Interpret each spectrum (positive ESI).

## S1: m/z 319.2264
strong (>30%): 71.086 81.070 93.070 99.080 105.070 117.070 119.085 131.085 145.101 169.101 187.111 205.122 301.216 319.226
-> The ion is C20H31O3+. It comes off at 5.2 min.

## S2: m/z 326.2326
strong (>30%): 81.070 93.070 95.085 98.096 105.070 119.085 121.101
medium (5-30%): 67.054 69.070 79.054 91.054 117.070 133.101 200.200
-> The ion is C18H32NO4+. It comes off at 5.3 min.

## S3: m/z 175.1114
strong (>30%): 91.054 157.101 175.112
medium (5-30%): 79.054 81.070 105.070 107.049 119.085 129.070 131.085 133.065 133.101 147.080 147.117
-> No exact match. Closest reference: Dihydrojasmonic Acid, CCCCCC1C(=O)CCC1CC(=O)O ([M+H-2H2O]+ 177.1274), shifted by -2.0157 (-H2). (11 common, 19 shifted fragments) That gives C12H15O+. The link is tentative. It comes off at 5.3 min.

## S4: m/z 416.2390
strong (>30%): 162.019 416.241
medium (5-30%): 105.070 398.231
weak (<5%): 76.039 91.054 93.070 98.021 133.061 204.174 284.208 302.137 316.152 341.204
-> Not annotated. It comes off at 5.3 min.

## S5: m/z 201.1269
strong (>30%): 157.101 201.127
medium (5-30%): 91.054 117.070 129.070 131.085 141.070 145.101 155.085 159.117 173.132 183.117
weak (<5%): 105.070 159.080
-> The ion is C14H17O+. It comes off at 5.3 min.

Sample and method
Source given for the study: environmental samples
Acquired on: Q Exactive
Study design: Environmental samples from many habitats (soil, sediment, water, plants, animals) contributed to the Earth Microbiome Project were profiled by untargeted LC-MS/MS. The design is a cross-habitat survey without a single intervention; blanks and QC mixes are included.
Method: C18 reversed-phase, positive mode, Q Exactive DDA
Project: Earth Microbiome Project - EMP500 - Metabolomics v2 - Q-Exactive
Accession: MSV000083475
